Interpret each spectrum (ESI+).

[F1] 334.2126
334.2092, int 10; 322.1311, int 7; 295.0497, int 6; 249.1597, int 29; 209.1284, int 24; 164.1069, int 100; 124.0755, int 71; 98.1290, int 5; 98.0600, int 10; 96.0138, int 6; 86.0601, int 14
Likely formula C18H27N3O3 ([M+H]+, ion C18H28N3O3+). Confidence 0.92. Elutes at 158 s.
Ranked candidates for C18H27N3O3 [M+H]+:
O=C1CCCN1C=CCC(CCN1CCCC1=O)N1CCCC1=O (in silico) (0.07)
O=C1CCCN1C1CC(N2CCCC2=O)CC(N2CCCC2=O)C1 (in silico) (0.03)
not listed (0.90)
Fragment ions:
86.0601 = C4H8NO+
98.0600 = C5H8NO+
124.0755 = C7H10NO+
164.1069 = C10H14NO+
209.1284 = C11H17N2O2+
249.1597 = C14H21N2O2+
334.2092 = C18H28N3O3+ (precursor)

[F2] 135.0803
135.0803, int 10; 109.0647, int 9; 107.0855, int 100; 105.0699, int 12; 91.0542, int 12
The ion is C9H11O+. Class: Benzene and substituted derivatives. Confidence 1.00. Elutes at 333 s.
Fragment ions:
91.0542 = C7H7+
105.0699 = C8H9+
107.0855 = C8H11+
109.0647 = C7H9O+
135.0803 = C9H11O+ (precursor)

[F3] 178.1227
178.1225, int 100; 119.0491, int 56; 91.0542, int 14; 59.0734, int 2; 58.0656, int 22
The ion is C11H16NO+. Class: Benzene and substituted derivatives. Confidence 1.00. Elutes at 17 s.
Ranked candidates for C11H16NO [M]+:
(3-formylphenyl)methyl-trimethylazanium, C[N+](C)(C)Cc1cccc(C=O)c1 (0.34)
(2-formylphenyl)methyl-trimethylazanium, C[N+](C)(C)Cc1ccccc1C=O (0.27)
trimethyl(phenacyl)azanium, C[N+](C)(C)CC(=O)c1ccccc1 (0.16)
(4-formylphenyl)methyl-trimethylazanium, C[N+](C)(C)Cc1ccc(C=O)cc1 (0.04)
not listed (0.19)
Fragment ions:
58.0656 = C3H8N+
91.0542 = C7H7+
119.0491 = C8H7O+
178.1225 = C11H16NO+ (precursor)

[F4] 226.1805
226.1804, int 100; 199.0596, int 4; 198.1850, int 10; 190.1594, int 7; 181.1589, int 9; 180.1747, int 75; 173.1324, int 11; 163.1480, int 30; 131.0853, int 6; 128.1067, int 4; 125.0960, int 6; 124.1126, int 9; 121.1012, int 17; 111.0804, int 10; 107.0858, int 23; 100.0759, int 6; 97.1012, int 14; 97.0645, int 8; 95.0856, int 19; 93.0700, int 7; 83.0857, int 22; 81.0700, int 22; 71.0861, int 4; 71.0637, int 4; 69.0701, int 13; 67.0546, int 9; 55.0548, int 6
The ion is C13H24NO2+. Confidence 1.00. Elutes at 263 s.
Ranked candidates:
13-amino-13-oxotridecanoic acid, NC(=O)CCCCCCCCCCCC(=O)O as [M+H-H2O]+ (in silico) (0.09)
azacyclotetradecane-2,14-dione, O=C1CCCCCCCCCCCC(=O)N1 as [M+H]+ (0.03)
12-(methylamino)-12-oxododecanoic acid, CNC(=O)CCCCCCCCCCC(=O)O as [M+H-H2O]+ (0.03)
not listed (0.85)
Fragment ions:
55.0548 = C4H7+
67.0546 = C5H7+
69.0701 = C5H9+
71.0861 = C5H11+
81.0700 = C6H9+
83.0857 = C6H11+
93.0700 = C7H9+
95.0856 = C7H11+
97.0645 = C6H9O+
97.1012 = C7H13+
100.0759 = C5H10NO+
107.0858 = C8H11+
111.0804 = C7H11O+
121.1012 = C9H13+
124.1126 = C8H14N+
125.0960 = C8H13O+
128.1067 = C7H14NO+
131.0853 = C10H11+
163.1480 = C12H19+
173.1324 = C13H17+
180.1747 = C12H22N+
181.1589 = C12H21O+
190.1594 = C13H20N+
198.1850 = C12H24NO+
226.1804 = C13H24NO2+ (precursor)

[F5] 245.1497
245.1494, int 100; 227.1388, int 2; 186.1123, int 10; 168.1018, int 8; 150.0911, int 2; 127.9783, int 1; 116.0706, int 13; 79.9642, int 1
Likely formula C11H20N2O4 ([M+H]+, ion C11H21N2O4+). Confidence 0.78. Elutes at 20 s.
Ranked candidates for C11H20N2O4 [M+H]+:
CC(=O)NC1COC(CN2CCOCC2)C1O (0.20)
CC(=O)NCC1C(O)C(O)C2CCC(CO)N21 (in silico) (0.03)
not listed (0.77)
Fragment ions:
116.0706 = C5H10NO2+
150.0911 = C9H12NO+
168.1018 = C9H14NO2+
186.1123 = C9H16NO3+
227.1388 = C11H19N2O3+
245.1494 = C11H21N2O4+ (precursor)

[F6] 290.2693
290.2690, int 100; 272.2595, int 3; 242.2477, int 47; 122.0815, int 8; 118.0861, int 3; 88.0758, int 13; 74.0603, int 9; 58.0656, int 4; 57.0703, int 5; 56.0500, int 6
The ion is C16H36NO3+. Class: Organonitrogen compounds. Confidence 0.99. Elutes at 307 s.
Fragment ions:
56.0500 = C3H6N+
57.0703 = C4H9+
58.0656 = C3H8N+
74.0603 = C3H8NO+
88.0758 = C4H10NO+
118.0861 = C5H12NO2+
122.0815 = C4H12NO3+
242.2477 = C15H32NO+
290.2690 = C16H36NO3+ (precursor)

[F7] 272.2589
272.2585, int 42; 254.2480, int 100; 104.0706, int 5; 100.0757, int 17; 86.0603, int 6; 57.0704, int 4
Likely formula C16H33NO2 ([M+H]+, ion C16H34NO2+). Confidence 0.80. Elutes at 312 s.
Ranked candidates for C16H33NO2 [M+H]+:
CCCCCCCCCCCCN1CCOC(O)C1 (in silico) (0.11)
not listed (0.89)
Fragment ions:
57.0704 = C4H9+
86.0603 = C4H8NO+
100.0757 = C5H10NO+
104.0706 = C4H10NO2+
254.2480 = C16H32NO+
272.2585 = C16H34NO2+ (precursor)

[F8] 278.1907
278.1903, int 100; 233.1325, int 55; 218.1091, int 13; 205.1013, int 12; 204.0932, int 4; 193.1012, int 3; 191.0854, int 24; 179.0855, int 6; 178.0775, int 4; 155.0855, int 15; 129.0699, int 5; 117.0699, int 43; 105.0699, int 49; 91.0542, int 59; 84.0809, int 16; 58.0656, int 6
[M+H]+ of Amitriptyline (C20H23N); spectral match. CN(C)CCC=C1c2ccccc2CCc2ccccc21. (Dibenzocycloheptenes). Elutes at 263 s.
Fragment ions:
58.0656 = C3H8N+ dimethyliminium
84.0809 = C5H10N+
91.0542 = C7H7+ benzyl/tropylium
105.0699 = C8H9+
117.0699 = C9H9+
129.0699 = C10H9+
155.0855 = C12H11+
179.0855 = C14H11+
191.0854 = C15H11+
193.1012 = C15H13+
205.1013 = C16H13+ (piece *C=C1c2ccccc2CCc2ccccc21)
218.1091 = C17H14+•
233.1325 = C18H17+
278.1903 = C20H24N+ (precursor)

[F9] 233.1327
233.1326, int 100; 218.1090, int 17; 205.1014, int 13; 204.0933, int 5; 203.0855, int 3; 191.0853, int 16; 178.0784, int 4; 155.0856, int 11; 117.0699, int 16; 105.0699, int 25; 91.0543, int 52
The ion is C18H17+. Confidence 1.00. Elutes at 264 s.
Fragment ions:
91.0543 = C7H7+
105.0699 = C8H9+
117.0699 = C9H9+
155.0856 = C12H11+
191.0853 = C15H11+
203.0855 = C16H11+
205.1014 = C16H13+
218.1090 = C17H14+•
233.1326 = C18H17+ (precursor)

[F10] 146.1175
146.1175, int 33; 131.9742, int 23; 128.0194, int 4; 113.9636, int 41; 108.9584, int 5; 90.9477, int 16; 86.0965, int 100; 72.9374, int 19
The ion is C7H16NO2+. Class: Carboxylic acids and derivatives. Confidence 0.99. Elutes at 20 s.
Fragment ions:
86.0965 = C5H12N+
146.1175 = C7H16NO2+ (precursor)

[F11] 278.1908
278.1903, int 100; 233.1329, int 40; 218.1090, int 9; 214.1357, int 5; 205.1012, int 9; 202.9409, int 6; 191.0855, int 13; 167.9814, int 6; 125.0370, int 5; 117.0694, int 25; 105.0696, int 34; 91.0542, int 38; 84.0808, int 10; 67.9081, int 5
The ion is C20H24N+. Class: Dibenzocycloheptenes. Confidence 1.00. Elutes at 285 s.
Fragment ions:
84.0808 = C5H10N+
91.0542 = C7H7+
105.0696 = C8H9+
117.0694 = C9H9+
191.0855 = C15H11+
205.1012 = C16H13+
218.1090 = C17H14+•
233.1329 = C18H17+
278.1903 = C20H24N+ (precursor)

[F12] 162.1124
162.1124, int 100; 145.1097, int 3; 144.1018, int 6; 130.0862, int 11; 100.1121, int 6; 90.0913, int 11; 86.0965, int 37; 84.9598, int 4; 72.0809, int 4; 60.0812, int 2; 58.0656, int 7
The ion is C7H16NO3+. Confidence 1.00. Elutes at 19 s.
Fragment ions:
58.0656 = C3H8N+
60.0812 = C3H10N+
72.0809 = C4H10N+
86.0965 = C5H12N+
90.0913 = C4H12NO+
100.1121 = C6H14N+
130.0862 = C6H12NO2+
144.1018 = C7H14NO2+
162.1124 = C7H16NO3+ (precursor)

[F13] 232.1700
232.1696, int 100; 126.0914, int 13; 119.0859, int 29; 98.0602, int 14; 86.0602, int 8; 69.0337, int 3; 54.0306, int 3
Likely formula C15H21NO ([M+H]+, ion C15H22NO+). Class: Benzene and substituted derivatives. Confidence 0.96. Elutes at 310 s.
Fragment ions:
69.0337 = C4H5O+
86.0602 = C4H8NO+
98.0602 = C5H8NO+
119.0859 = C9H11+
126.0914 = C7H12NO+
232.1696 = C15H22NO+ (precursor)

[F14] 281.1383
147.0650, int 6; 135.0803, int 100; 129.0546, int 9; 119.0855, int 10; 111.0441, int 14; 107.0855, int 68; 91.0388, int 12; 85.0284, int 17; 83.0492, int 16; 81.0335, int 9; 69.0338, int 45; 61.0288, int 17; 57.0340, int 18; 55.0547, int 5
The ion is C15H21O5+. Confidence 1.00. Elutes at 333 s.
Ranked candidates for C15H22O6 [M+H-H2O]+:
Cc1ccc(C2OC(CO)C(O)C(C(O)CO)O2)cc1C (0.27)
Cc1ccc(C2OCC(O)C(C(O)C(O)CO)O2)cc1C (0.09)
Cc1ccc(C2OCC(O)C(C(O)C(O)CO)O2)c(C)c1 (0.07)
not listed (0.57)
Fragment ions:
55.0547 = C4H7+
57.0340 = C3H5O+
61.0288 = C2H5O2+
69.0338 = C4H5O+
81.0335 = C5H5O+
83.0492 = C5H7O+
85.0284 = C4H5O2+
91.0388 = C3H7O3+
107.0855 = C8H11+
111.0441 = C6H7O2+
119.0855 = C9H11+
129.0546 = C6H9O3+
135.0803 = C9H11O+
147.0650 = C6H11O4+

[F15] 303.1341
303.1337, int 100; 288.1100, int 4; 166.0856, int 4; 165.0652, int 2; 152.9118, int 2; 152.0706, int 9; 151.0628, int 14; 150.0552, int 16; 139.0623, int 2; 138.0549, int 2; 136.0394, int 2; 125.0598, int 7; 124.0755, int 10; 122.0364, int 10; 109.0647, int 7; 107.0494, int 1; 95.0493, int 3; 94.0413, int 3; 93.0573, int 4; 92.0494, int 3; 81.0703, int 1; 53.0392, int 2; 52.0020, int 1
The ion is C16H19N2O4+. Confidence 0.99. Elutes at 331 s.
Fragment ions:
53.0392 = C4H5+
81.0703 = C6H9+
92.0494 = C6H6N+
93.0573 = C6H7N+•
94.0413 = C6H6O+•
95.0493 = C6H7O+
107.0494 = C7H7O+
109.0647 = C7H9O+
122.0364 = C7H6O2+•
124.0755 = C7H10NO+
125.0598 = C7H9O2+
136.0394 = C7H6NO2+
138.0549 = C7H8NO2+
139.0623 = C7H9NO2+•
150.0552 = C8H8NO2+
151.0628 = C8H9NO2+•
152.0706 = C8H10NO2+
165.0652 = C8H9N2O2+
166.0856 = C9H12NO2+
288.1100 = C15H16N2O4+•
303.1337 = C16H19N2O4+ (precursor)

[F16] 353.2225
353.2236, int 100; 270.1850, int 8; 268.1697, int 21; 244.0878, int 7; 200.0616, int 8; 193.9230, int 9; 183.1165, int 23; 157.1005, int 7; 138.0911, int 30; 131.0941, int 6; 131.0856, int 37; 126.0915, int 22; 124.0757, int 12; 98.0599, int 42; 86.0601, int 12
The ion is C22H29N2O2+. Confidence 0.99. Elutes at 268 s.
Fragment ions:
86.0601 = C4H8NO+
98.0599 = C5H8NO+
124.0757 = C7H10NO+
126.0915 = C7H12NO+
131.0856 = C10H11+
138.0911 = C8H12NO+
157.1005 = C12H13+
183.1165 = C14H15+
268.1697 = C18H22NO+
270.1850 = C18H24NO+
353.2236 = C22H29N2O2+ (precursor)

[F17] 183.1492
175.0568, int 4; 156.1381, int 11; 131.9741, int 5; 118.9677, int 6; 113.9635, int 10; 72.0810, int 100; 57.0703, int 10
Likely formula C10H18N2O ([M+H]+, ion C10H19N2O+). Confidence 0.96. Elutes at 202 s.
Fragment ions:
57.0703 = C4H9+
72.0810 = C4H10N+
156.1381 = C9H18NO+

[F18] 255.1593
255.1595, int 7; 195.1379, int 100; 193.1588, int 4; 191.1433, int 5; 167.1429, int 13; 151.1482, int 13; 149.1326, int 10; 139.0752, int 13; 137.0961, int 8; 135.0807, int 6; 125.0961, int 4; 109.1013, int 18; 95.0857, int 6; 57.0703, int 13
The ion is C14H23O4+. Confidence 0.99. Elutes at 287 s.
Fragment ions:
57.0703 = C4H9+
95.0857 = C7H11+
109.1013 = C8H13+
125.0961 = C8H13O+
135.0807 = C9H11O+
137.0961 = C9H13O+
139.0752 = C8H11O2+
149.1326 = C11H17+
151.1482 = C11H19+
167.1429 = C11H19O+
191.1433 = C13H19O+
193.1588 = C13H21O+
195.1379 = C12H19O2+
255.1595 = C14H23O4+ (precursor)

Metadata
Source given for the study: environmental samples
Mass spectrometer: Q Exactive
Study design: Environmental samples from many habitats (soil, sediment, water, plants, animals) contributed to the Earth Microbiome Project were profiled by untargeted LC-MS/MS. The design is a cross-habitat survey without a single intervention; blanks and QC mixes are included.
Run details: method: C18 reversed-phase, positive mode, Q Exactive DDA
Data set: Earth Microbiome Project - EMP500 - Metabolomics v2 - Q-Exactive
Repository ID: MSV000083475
